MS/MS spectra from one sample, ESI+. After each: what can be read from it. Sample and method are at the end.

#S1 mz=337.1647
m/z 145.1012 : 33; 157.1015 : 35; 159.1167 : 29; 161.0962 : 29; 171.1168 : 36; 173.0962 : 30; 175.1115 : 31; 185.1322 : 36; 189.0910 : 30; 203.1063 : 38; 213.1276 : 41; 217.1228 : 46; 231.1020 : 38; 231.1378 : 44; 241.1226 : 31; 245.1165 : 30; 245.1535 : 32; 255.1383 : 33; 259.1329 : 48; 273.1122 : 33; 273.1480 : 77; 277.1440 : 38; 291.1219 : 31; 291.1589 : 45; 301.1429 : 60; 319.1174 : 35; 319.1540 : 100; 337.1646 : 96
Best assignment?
Ion formula C18H25O6+; adduct and structure open. Estimated probability 1.00. Observed at 6.0 min.
Peaks:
145.1012 = C11H13+
157.1015 = C12H13+
159.1167 = C12H15+
161.0962 = C11H13O+
171.1168 = C13H15+
173.0962 = C12H13O+
175.1115 = C12H15O+
185.1322 = C14H17+
189.0910 = C12H13O2+
203.1063 = C13H15O2+
213.1276 = C15H17O+
217.1228 = C14H17O2+
231.1020 = C14H15O3+
231.1378 = C15H19O2+
241.1226 = C16H17O2+
245.1165 = C15H17O3+
245.1535 = C16H21O2+
255.1383 = C17H19O2+
259.1329 = C16H19O3+
273.1122 = C16H17O4+
273.1480 = C17H21O3+
277.1440 = C16H21O4+
291.1219 = C16H19O5+
291.1589 = C17H23O4+
301.1429 = C18H21O4+
319.1540 = C18H23O5+
337.1646 = precursor

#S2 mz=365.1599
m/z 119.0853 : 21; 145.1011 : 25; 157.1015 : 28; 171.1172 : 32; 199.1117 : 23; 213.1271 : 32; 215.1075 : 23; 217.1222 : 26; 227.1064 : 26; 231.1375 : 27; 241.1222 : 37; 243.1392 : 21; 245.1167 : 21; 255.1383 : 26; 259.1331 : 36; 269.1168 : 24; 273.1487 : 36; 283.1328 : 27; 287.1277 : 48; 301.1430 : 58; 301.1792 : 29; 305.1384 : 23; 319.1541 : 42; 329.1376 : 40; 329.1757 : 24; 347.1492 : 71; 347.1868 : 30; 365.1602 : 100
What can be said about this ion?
Ion formula C19H25O7+; adduct and structure open. Estimated probability 1.00. Observed at 6.0 min.
Peaks:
119.0853 = C9H11+
145.1011 = C11H13+
157.1015 = C12H13+
171.1172 = C13H15+
199.1117 = C14H15O+
213.1271 = C15H17O+
215.1075 = C14H15O2+
217.1222 = C14H17O2+
227.1064 = C15H15O2+
231.1375 = C15H19O2+
241.1222 = C16H17O2+
243.1392 = C16H19O2+
245.1167 = C15H17O3+
255.1383 = C17H19O2+
259.1331 = C16H19O3+
269.1168 = C17H17O3+
273.1487 = C17H21O3+
283.1328 = C18H19O3+
287.1277 = C17H19O4+
301.1430 = C18H21O4+
305.1384 = C17H21O5+
319.1541 = C18H23O5+
329.1376 = C19H21O5+
347.1492 = C19H23O6+
365.1602 = precursor

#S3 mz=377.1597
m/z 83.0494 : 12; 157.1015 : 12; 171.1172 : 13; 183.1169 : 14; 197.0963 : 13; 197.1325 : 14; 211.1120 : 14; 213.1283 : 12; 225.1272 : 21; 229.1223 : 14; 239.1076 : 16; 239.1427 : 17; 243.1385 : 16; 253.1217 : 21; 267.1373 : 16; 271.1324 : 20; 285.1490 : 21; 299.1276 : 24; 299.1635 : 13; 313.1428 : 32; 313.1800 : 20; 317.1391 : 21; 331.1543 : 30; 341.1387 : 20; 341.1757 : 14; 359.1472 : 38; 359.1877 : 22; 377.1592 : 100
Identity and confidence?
Ion formula C20H25O7+; adduct and structure open. Estimated probability 1.00. Observed at 6.0 min.
Peaks:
83.0494 = C5H7O+
157.1015 = C12H13+
171.1172 = C13H15+
183.1169 = C14H15+
197.0963 = C14H13O+
197.1325 = C15H17+
211.1120 = C15H15O+
213.1283 = C15H17O+
225.1272 = C16H17O+
229.1223 = C15H17O2+
239.1076 = C16H15O2+
239.1427 = C17H19O+
243.1385 = C16H19O2+
253.1217 = C17H17O2+
267.1373 = C18H19O2+
271.1324 = C17H19O3+
285.1490 = C18H21O3+
299.1276 = C18H19O4+
299.1635 = C19H23O3+
313.1428 = C19H21O4+
317.1391 = C18H21O5+
331.1543 = C19H23O5+
341.1387 = C20H21O5+
359.1472 = C20H23O6+
377.1592 = precursor

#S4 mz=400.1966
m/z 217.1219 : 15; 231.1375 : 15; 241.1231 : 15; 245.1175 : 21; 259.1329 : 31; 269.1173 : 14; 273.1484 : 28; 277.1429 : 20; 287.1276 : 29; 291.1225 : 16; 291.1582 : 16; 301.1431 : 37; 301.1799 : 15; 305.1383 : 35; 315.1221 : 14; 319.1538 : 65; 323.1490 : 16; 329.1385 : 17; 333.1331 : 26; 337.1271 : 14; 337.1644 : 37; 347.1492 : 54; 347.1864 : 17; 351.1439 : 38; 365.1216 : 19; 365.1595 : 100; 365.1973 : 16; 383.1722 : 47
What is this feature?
Likely formula C19H26O8 ([M+NH4]+, ion C19H30NO8+). Estimated probability 0.97. Observed at 6.1 min.
Peaks:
217.1219 = C14H17O2+
231.1375 = C15H19O2+
241.1231 = C16H17O2+
259.1329 = C16H19O3+
269.1173 = C17H17O3+
273.1484 = C17H21O3+
277.1429 = C16H21O4+
287.1276 = C17H19O4+
291.1225 = C16H19O5+
291.1582 = C17H23O4+
301.1431 = C18H21O4+
305.1383 = C17H21O5+
315.1221 = C18H19O5+
319.1538 = C18H23O5+
323.1490 = C17H23O6+
329.1385 = C19H21O5+
333.1331 = C18H21O6+
337.1271 = C17H21O7+
337.1644 = C18H25O6+
347.1492 = C19H23O6+
351.1439 = C18H23O7+
365.1595 = C19H25O7+

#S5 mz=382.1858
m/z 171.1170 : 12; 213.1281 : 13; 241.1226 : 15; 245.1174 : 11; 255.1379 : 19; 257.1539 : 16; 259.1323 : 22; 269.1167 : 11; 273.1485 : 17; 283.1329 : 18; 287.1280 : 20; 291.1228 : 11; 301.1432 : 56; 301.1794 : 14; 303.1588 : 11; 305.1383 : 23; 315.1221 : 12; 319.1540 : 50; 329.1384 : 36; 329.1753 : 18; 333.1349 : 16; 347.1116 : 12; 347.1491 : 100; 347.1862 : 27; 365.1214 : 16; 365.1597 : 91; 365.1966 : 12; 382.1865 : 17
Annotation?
Likely formula C19H24O7 ([M+NH4]+, ion C19H28NO7+). Estimated probability 0.97. Observed at 6.0 min.
Peaks:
171.1170 = C13H15+
213.1281 = C15H17O+
241.1226 = C16H17O2+
245.1174 = C15H17O3+
255.1379 = C17H19O2+
257.1539 = C17H21O2+
259.1323 = C16H19O3+
269.1167 = C17H17O3+
273.1485 = C17H21O3+
283.1329 = C18H19O3+
287.1280 = C17H19O4+
291.1228 = C16H19O5+
301.1432 = C18H21O4+
303.1588 = C18H23O4+
305.1383 = C17H21O5+
315.1221 = C18H19O5+
319.1540 = C18H23O5+
329.1384 = C19H21O5+
333.1349 = C18H21O6+
347.1491 = C19H23O6+
365.1597 = C19H25O7+
382.1865 = precursor

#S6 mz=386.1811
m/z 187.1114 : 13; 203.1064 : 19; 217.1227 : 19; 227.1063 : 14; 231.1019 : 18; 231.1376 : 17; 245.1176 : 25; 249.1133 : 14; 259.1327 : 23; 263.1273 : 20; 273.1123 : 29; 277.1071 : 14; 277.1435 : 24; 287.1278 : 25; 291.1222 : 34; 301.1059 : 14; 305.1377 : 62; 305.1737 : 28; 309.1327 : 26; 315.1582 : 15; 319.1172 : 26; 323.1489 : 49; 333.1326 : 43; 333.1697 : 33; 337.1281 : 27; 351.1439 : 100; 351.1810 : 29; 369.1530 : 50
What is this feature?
Likely formula C18H24O8 ([M+NH4]+, ion C18H28NO8+). Estimated probability 0.98. Observed at 6.0 min.
Peaks:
187.1114 = C13H15O+
203.1064 = C13H15O2+
217.1227 = C14H17O2+
227.1063 = C15H15O2+
231.1376 = C15H19O2+
245.1176 = C15H17O3+
249.1133 = C14H17O4+
259.1327 = C16H19O3+
263.1273 = C15H19O4+
273.1123 = C16H17O4+
277.1071 = C15H17O5+
277.1435 = C16H21O4+
287.1278 = C17H19O4+
291.1222 = C16H19O5+
301.1059 = C17H17O5+
305.1377 = C17H21O5+
309.1327 = C16H21O6+
319.1172 = C17H19O6+
323.1489 = C17H23O6+
333.1326 = C18H21O6+
337.1281 = C17H21O7+
351.1439 = C18H23O7+
369.1530 = C18H25O8+

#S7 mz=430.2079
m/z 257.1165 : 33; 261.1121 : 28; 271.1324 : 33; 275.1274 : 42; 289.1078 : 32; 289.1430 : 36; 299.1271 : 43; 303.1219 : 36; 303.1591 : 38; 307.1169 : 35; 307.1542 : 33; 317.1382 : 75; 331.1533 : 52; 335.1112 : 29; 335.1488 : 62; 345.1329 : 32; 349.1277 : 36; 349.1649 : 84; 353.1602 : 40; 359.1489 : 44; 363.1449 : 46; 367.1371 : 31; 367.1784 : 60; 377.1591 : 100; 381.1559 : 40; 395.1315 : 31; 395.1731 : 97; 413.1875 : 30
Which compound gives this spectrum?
Likely formula C20H28O9 ([M+NH4]+, ion C20H32NO9+). Estimated probability 0.97. Observed at 6.0 min.
Peaks:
271.1324 = C17H19O3+
289.1430 = C17H21O4+
299.1271 = C18H19O4+
303.1219 = C17H19O5+
303.1591 = C18H23O4+
307.1542 = C17H23O5+
317.1382 = C18H21O5+
331.1533 = C19H23O5+
335.1112 = C17H19O7+
335.1488 = C18H23O6+
345.1329 = C19H21O6+
349.1277 = C18H21O7+
349.1649 = C19H25O6+
353.1602 = C18H25O7+
359.1489 = C20H23O6+
363.1449 = C19H23O7+
367.1371 = C18H23O8+
377.1591 = C20H25O7+
381.1559 = C19H25O8+

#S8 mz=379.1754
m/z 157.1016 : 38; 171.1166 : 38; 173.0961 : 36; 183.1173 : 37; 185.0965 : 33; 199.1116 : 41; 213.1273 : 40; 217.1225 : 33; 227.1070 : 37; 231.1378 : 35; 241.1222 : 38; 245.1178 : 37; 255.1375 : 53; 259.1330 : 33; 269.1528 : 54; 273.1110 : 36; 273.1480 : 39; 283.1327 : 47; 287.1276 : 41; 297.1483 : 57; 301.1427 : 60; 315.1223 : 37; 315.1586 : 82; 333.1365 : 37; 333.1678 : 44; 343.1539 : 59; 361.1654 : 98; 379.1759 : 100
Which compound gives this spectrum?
Ion formula C20H27O7+; adduct and structure open. Estimated probability 1.00. Observed at 6.0 min.
Peaks:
157.1016 = C12H13+
171.1166 = C13H15+
173.0961 = C12H13O+
183.1173 = C14H15+
185.0965 = C13H13O+
199.1116 = C14H15O+
213.1273 = C15H17O+
217.1225 = C14H17O2+
227.1070 = C15H15O2+
231.1378 = C15H19O2+
241.1222 = C16H17O2+
245.1178 = C15H17O3+
255.1375 = C17H19O2+
259.1330 = C16H19O3+
269.1528 = C18H21O2+
273.1110 = C16H17O4+
273.1480 = C17H21O3+
283.1327 = C18H19O3+
287.1276 = C17H19O4+
297.1483 = C19H21O3+
301.1427 = C18H21O4+
315.1223 = C18H19O5+
315.1586 = C19H23O4+
343.1539 = C20H23O5+
361.1654 = C20H25O6+
379.1759 = precursor

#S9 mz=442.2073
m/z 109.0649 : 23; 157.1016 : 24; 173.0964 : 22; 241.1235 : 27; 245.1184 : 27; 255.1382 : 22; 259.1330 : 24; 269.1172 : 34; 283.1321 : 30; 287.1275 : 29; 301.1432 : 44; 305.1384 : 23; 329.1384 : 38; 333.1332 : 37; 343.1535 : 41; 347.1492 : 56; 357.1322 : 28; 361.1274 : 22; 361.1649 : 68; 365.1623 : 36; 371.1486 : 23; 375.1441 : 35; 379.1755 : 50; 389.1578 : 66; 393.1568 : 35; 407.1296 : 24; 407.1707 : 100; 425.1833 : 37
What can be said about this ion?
Likely formula C21H28O9 ([M+NH4]+, ion C21H32NO9+). Estimated probability 0.97. Observed at 6.1 min.
Peaks:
109.0649 = C7H9O+
157.1016 = C12H13+
173.0964 = C12H13O+
241.1235 = C16H17O2+
245.1184 = C15H17O3+
259.1330 = C16H19O3+
283.1321 = C18H19O3+
301.1432 = C18H21O4+
305.1384 = C17H21O5+
329.1384 = C19H21O5+
333.1332 = C18H21O6+
343.1535 = C20H23O5+
347.1492 = C19H23O6+
357.1322 = C20H21O6+
361.1274 = C19H21O7+
361.1649 = C20H25O6+
371.1486 = C21H23O6+
375.1441 = C20H23O7+
379.1755 = C20H27O7+
389.1578 = C21H25O7+
407.1707 = C21H27O8+

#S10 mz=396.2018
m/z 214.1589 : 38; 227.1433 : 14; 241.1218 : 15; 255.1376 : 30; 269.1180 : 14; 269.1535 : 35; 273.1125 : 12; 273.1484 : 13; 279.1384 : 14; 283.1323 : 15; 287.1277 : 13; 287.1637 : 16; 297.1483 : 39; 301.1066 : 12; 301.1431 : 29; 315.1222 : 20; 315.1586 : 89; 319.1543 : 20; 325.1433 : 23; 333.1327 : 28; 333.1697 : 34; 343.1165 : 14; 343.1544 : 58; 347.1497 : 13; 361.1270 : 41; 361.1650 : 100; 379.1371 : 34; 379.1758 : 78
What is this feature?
Ion formula C20H30NO7+; adduct and structure open. Estimated probability 1.00. Observed at 6.0 min.
Peaks:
214.1589 = C15H20N+
227.1433 = C16H19O+
255.1376 = C17H19O2+
269.1180 = C17H17O3+
269.1535 = C18H21O2+
273.1484 = C17H21O3+
279.1384 = C19H19O2+
283.1323 = C18H19O3+
287.1277 = C17H19O4+
287.1637 = C18H23O3+
297.1483 = C19H21O3+
301.1066 = C17H17O5+
301.1431 = C18H21O4+
315.1222 = C18H19O5+
315.1586 = C19H23O4+
319.1543 = C18H23O5+
325.1433 = C20H21O4+
333.1327 = C18H21O6+
333.1697 = C19H25O5+
343.1544 = C20H23O5+
347.1497 = C19H23O6+
361.1650 = C20H25O6+
379.1758 = C20H27O7+

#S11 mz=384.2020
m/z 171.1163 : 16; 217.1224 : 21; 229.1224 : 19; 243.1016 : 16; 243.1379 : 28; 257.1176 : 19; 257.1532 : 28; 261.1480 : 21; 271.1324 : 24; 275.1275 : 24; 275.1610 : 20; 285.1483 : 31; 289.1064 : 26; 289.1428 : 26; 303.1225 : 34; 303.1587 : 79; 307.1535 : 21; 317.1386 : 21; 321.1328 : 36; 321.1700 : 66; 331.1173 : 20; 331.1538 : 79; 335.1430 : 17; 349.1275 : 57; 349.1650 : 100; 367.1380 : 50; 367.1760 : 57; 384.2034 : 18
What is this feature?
Likely formula C19H26O7 ([M+NH4]+, ion C19H30NO7+). Estimated probability 0.97. Observed at 6.1 min.
Peaks:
171.1163 = C13H15+
217.1224 = C14H17O2+
243.1379 = C16H19O2+
257.1176 = C16H17O3+
257.1532 = C17H21O2+
261.1480 = C16H21O3+
271.1324 = C17H19O3+
275.1275 = C16H19O4+
285.1483 = C18H21O3+
289.1064 = C16H17O5+
289.1428 = C17H21O4+
303.1225 = C17H19O5+
303.1587 = C18H23O4+
307.1535 = C17H23O5+
317.1386 = C18H21O5+
321.1328 = C17H21O6+
321.1700 = C18H25O5+
331.1538 = C19H23O5+
349.1650 = C19H25O6+
367.1760 = C19H27O7+
384.2034 = precursor

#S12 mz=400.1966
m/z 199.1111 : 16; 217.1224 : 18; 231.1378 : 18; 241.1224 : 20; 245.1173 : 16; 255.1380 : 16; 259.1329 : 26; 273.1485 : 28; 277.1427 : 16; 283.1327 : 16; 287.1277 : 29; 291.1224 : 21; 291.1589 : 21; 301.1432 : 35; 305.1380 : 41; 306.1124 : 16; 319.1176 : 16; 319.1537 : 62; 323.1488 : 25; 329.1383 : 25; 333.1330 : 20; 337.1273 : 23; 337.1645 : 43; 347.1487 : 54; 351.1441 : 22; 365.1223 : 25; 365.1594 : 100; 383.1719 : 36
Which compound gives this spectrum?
Likely formula C19H26O8 ([M+NH4]+, ion C19H30NO8+). Estimated probability 0.97. Observed at 6.0 min.
Peaks:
199.1111 = C14H15O+
217.1224 = C14H17O2+
231.1378 = C15H19O2+
241.1224 = C16H17O2+
255.1380 = C17H19O2+
259.1329 = C16H19O3+
273.1485 = C17H21O3+
277.1427 = C16H21O4+
283.1327 = C18H19O3+
287.1277 = C17H19O4+
291.1224 = C16H19O5+
291.1589 = C17H23O4+
301.1432 = C18H21O4+
305.1380 = C17H21O5+
319.1176 = C17H19O6+
319.1537 = C18H23O5+
323.1488 = C17H23O6+
329.1383 = C19H21O5+
333.1330 = C18H21O6+
337.1273 = C17H21O7+
337.1645 = C18H25O6+
347.1487 = C19H23O6+
351.1441 = C18H23O7+
365.1594 = C19H25O7+
383.1719 = C19H27O8+

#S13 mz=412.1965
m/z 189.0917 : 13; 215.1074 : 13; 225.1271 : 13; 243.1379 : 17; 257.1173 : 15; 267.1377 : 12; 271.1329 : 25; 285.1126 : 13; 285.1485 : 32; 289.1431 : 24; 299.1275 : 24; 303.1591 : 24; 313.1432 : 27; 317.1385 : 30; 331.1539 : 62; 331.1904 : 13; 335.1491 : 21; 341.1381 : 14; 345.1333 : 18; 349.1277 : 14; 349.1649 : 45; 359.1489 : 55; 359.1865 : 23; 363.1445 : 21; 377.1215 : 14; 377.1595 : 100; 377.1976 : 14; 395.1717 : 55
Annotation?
Likely formula C20H26O8 ([M+NH4]+, ion C20H30NO8+). Estimated probability 0.98. Observed at 6.1 min.
Peaks:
189.0917 = C12H13O2+
215.1074 = C14H15O2+
225.1271 = C16H17O+
243.1379 = C16H19O2+
267.1377 = C18H19O2+
271.1329 = C17H19O3+
285.1126 = C17H17O4+
285.1485 = C18H21O3+
289.1431 = C17H21O4+
299.1275 = C18H19O4+
303.1591 = C18H23O4+
313.1432 = C19H21O4+
317.1385 = C18H21O5+
331.1539 = C19H23O5+
335.1491 = C18H23O6+
341.1381 = C20H21O5+
345.1333 = C19H21O6+
349.1277 = C18H21O7+
349.1649 = C19H25O6+
359.1489 = C20H23O6+
363.1445 = C19H23O7+
377.1595 = C20H25O7+
395.1717 = C20H27O8+

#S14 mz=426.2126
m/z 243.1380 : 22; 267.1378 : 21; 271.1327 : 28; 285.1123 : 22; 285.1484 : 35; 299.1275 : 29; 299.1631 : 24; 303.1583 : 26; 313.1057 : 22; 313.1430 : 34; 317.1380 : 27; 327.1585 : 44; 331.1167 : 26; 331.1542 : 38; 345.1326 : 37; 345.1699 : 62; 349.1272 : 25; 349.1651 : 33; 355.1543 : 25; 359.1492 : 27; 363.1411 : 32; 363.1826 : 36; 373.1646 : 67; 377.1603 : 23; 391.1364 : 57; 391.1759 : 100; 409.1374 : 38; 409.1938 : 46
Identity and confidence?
Likely formula C21H28O8 ([M+NH4]+, ion C21H32NO8+). Estimated probability 0.96. Observed at 6.0 min.
Peaks:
243.1380 = C16H19O2+
267.1378 = C18H19O2+
285.1484 = C18H21O3+
299.1275 = C18H19O4+
299.1631 = C19H23O3+
303.1583 = C18H23O4+
313.1057 = C18H17O5+
313.1430 = C19H21O4+
317.1380 = C18H21O5+
327.1585 = C20H23O4+
331.1167 = C18H19O6+
331.1542 = C19H23O5+
345.1326 = C19H21O6+
345.1699 = C20H25O5+
349.1272 = C18H21O7+
349.1651 = C19H25O6+
355.1543 = C21H23O5+
359.1492 = C20H23O6+
373.1646 = C21H25O6+
377.1603 = C20H25O7+
391.1759 = C21H27O7+

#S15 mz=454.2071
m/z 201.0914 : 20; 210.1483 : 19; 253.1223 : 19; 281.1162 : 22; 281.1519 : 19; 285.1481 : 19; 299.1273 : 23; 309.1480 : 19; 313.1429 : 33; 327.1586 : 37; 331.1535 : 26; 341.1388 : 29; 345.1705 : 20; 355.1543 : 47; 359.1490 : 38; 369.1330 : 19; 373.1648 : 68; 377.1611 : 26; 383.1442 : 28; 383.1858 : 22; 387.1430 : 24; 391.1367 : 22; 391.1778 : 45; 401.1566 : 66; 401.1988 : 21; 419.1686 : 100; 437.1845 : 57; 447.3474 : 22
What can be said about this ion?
Likely formula C22H28O9 ([M+NH4]+, ion C22H32NO9+). Likely class: Prenol lipids. Estimated probability 0.92. Observed at 6.0 min.
Peaks:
201.0914 = C13H13O2+
210.1483 = C12H20NO2+
285.1481 = C18H21O3+
309.1480 = C20H21O3+
313.1429 = C19H21O4+
327.1586 = C20H23O4+
331.1535 = C19H23O5+
341.1388 = C20H21O5+
345.1705 = C20H25O5+
355.1543 = C21H23O5+
359.1490 = C20H23O6+
369.1330 = C21H21O6+
373.1648 = C21H25O6+
377.1611 = C20H25O7+
387.1430 = C21H23O7+
419.1686 = C22H27O8+

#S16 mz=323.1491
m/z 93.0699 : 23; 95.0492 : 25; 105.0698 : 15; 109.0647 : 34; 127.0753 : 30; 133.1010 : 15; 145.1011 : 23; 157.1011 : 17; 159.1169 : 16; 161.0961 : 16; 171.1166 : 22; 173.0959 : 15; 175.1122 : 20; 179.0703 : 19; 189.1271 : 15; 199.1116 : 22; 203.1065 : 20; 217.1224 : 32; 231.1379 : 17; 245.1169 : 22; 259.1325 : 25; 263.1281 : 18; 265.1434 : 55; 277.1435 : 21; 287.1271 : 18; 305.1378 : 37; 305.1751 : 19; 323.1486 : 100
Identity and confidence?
Ion formula C17H23O6+; adduct and structure open. Estimated probability 1.00. Observed at 6.0 min.
Peaks:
93.0699 = C7H9+
95.0492 = C6H7O+
105.0698 = C8H9+
109.0647 = C7H9O+
127.0753 = C7H11O2+
133.1010 = C10H13+
145.1011 = C11H13+
157.1011 = C12H13+
159.1169 = C12H15+
161.0961 = C11H13O+
171.1166 = C13H15+
173.0959 = C12H13O+
175.1122 = C12H15O+
179.0703 = C10H11O3+
189.1271 = C13H17O+
199.1116 = C14H15O+
203.1065 = C13H15O2+
217.1224 = C14H17O2+
231.1379 = C15H19O2+
245.1169 = C15H17O3+
259.1325 = C16H19O3+
263.1281 = C15H19O4+
265.1434 = C15H21O4+
277.1435 = C16H21O4+
287.1271 = C17H19O4+
305.1378 = C17H21O5+
323.1486 = precursor

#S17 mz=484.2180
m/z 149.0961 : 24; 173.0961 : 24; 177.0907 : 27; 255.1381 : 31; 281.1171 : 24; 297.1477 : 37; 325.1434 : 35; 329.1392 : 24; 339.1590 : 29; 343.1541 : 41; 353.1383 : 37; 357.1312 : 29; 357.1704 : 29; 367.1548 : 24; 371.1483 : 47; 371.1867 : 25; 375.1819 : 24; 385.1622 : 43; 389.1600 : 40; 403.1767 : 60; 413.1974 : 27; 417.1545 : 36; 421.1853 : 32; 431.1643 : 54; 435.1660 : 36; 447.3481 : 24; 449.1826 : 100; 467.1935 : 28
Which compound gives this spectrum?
Likely formula C23H30O10 ([M+NH4]+, ion C23H34NO10+). Estimated probability 0.92. Observed at 6.1 min.
Peaks:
149.0961 = C10H13O+
173.0961 = C12H13O+
177.0907 = C11H13O2+
255.1381 = C17H19O2+
325.1434 = C20H21O4+
339.1590 = C21H23O4+
343.1541 = C20H23O5+
353.1383 = C21H21O5+
357.1704 = C21H25O5+
367.1548 = C22H23O5+
371.1483 = C21H23O6+
371.1867 = C22H27O5+
375.1819 = C21H27O6+
389.1600 = C21H25O7+
403.1767 = C22H27O7+
417.1545 = C22H25O8+
421.1853 = C22H29O8+
435.1660 = C22H27O9+
449.1826 = C23H29O9+
467.1935 = C23H31O10+

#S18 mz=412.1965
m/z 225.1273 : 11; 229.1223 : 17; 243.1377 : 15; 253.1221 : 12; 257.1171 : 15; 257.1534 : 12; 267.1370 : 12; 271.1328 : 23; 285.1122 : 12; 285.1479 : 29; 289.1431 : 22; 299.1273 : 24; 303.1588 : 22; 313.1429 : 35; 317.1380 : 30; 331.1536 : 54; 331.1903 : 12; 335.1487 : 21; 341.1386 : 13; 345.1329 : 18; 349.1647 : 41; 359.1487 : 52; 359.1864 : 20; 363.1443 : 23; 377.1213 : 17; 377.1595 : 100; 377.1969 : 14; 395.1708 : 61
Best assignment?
Likely formula C20H26O8 ([M+NH4]+, ion C20H30NO8+). Estimated probability 0.97. Observed at 6.0 min.
Peaks:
225.1273 = C16H17O+
229.1223 = C15H17O2+
243.1377 = C16H19O2+
253.1221 = C17H17O2+
257.1534 = C17H21O2+
267.1370 = C18H19O2+
271.1328 = C17H19O3+
285.1122 = C17H17O4+
285.1479 = C18H21O3+
289.1431 = C17H21O4+
299.1273 = C18H19O4+
303.1588 = C18H23O4+
313.1429 = C19H21O4+
317.1380 = C18H21O5+
331.1536 = C19H23O5+
335.1487 = C18H23O6+
341.1386 = C20H21O5+
345.1329 = C19H21O6+
349.1647 = C19H25O6+
359.1487 = C20H23O6+
363.1443 = C19H23O7+
377.1595 = C20H25O7+
395.1708 = C20H27O8+

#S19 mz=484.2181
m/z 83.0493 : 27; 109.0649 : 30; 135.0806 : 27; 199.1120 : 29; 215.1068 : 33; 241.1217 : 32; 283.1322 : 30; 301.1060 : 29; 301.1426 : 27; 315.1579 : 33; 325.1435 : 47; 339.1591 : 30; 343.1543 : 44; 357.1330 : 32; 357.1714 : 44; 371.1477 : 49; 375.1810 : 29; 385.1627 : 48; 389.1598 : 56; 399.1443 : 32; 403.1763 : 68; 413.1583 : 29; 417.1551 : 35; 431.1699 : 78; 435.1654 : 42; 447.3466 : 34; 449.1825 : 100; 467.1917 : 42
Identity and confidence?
Likely formula C23H30O10 ([M+NH4]+, ion C23H34NO10+). Estimated probability 0.93. Observed at 5.9 min.
Peaks:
83.0493 = C5H7O+
109.0649 = C7H9O+
135.0806 = C9H11O+
199.1120 = C14H15O+
215.1068 = C14H15O2+
241.1217 = C16H17O2+
301.1426 = C18H21O4+
315.1579 = C19H23O4+
325.1435 = C20H21O4+
339.1591 = C21H23O4+
343.1543 = C20H23O5+
357.1330 = C20H21O6+
357.1714 = C21H25O5+
371.1477 = C21H23O6+
375.1810 = C21H27O6+
385.1627 = C22H25O6+
389.1598 = C21H25O7+
399.1443 = C22H23O7+
403.1763 = C22H27O7+
413.1583 = C23H25O7+
417.1551 = C22H25O8+
431.1699 = C23H27O8+
435.1654 = C22H27O9+
449.1825 = C23H29O9+
467.1917 = C23H31O10+

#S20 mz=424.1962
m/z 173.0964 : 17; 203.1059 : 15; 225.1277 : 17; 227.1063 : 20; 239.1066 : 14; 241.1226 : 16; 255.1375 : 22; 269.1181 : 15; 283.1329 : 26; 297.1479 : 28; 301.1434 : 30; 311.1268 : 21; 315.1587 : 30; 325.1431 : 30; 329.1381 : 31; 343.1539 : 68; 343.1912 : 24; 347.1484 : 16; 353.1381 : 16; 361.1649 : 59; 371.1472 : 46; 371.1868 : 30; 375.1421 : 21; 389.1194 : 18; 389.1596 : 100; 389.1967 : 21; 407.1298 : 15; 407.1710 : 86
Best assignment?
Likely formula C21H26O8 ([M+NH4]+, ion C21H30NO8+). Estimated probability 0.94. Observed at 5.9 min.
Peaks:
173.0964 = C12H13O+
203.1059 = C13H15O2+
225.1277 = C16H17O+
227.1063 = C15H15O2+
241.1226 = C16H17O2+
255.1375 = C17H19O2+
283.1329 = C18H19O3+
297.1479 = C19H21O3+
301.1434 = C18H21O4+
311.1268 = C19H19O4+
315.1587 = C19H23O4+
325.1431 = C20H21O4+
329.1381 = C19H21O5+
343.1539 = C20H23O5+
347.1484 = C19H23O6+
353.1381 = C21H21O5+
361.1649 = C20H25O6+
371.1472 = C21H23O6+
375.1421 = C20H23O7+
389.1596 = C21H25O7+
407.1710 = C21H27O8+

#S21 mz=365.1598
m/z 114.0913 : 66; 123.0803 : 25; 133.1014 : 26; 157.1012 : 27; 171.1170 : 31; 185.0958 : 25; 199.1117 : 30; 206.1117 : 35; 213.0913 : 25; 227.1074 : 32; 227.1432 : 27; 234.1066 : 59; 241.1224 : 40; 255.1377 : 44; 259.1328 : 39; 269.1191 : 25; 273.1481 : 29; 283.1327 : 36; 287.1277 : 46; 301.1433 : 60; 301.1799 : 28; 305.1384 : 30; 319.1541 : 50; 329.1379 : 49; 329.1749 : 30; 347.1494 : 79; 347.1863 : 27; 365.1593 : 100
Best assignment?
Likely formula C19H24O7 ([M+H]+, ion C19H25O7+). Estimated probability 0.91. Observed at 6.1 min.
Peaks:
123.0803 = C8H11O+
133.1014 = C10H13+
157.1012 = C12H13+
171.1170 = C13H15+
185.0958 = C13H13O+
199.1117 = C14H15O+
213.0913 = C14H13O2+
227.1074 = C15H15O2+
227.1432 = C16H19O+
241.1224 = C16H17O2+
255.1377 = C17H19O2+
259.1328 = C16H19O3+
273.1481 = C17H21O3+
283.1327 = C18H19O3+
287.1277 = C17H19O4+
301.1433 = C18H21O4+
305.1384 = C17H21O5+
319.1541 = C18H23O5+
329.1379 = C19H21O5+
347.1494 = C19H23O6+
365.1593 = precursor

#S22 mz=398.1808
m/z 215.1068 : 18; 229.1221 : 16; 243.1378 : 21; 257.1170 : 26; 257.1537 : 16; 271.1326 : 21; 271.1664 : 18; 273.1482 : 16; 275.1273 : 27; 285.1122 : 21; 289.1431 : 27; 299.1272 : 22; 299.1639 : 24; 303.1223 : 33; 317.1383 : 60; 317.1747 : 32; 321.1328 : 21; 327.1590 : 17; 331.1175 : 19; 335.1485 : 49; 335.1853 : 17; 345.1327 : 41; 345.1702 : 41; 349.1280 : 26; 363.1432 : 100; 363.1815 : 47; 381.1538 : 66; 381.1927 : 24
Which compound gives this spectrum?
Likely formula C19H24O8 ([M+NH4]+, ion C19H28NO8+). Estimated probability 0.99. Observed at 6.0 min.
Peaks:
215.1068 = C14H15O2+
229.1221 = C15H17O2+
243.1378 = C16H19O2+
257.1170 = C16H17O3+
257.1537 = C17H21O2+
271.1326 = C17H19O3+
273.1482 = C17H21O3+
275.1273 = C16H19O4+
285.1122 = C17H17O4+
289.1431 = C17H21O4+
299.1272 = C18H19O4+
303.1223 = C17H19O5+
317.1383 = C18H21O5+
321.1328 = C17H21O6+
331.1175 = C18H19O6+
335.1485 = C18H23O6+
345.1327 = C19H21O6+
349.1280 = C18H21O7+
363.1432 = C19H23O7+
381.1538 = C19H25O8+

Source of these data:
Source given for the study: environmental samples
Mass spectrometer: Q Exactive
Extract: solid phase extraction (PPL), methanol
Method: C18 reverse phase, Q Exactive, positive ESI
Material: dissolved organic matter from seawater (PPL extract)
Project: Lab ETNP 2017 and 2018
Accession: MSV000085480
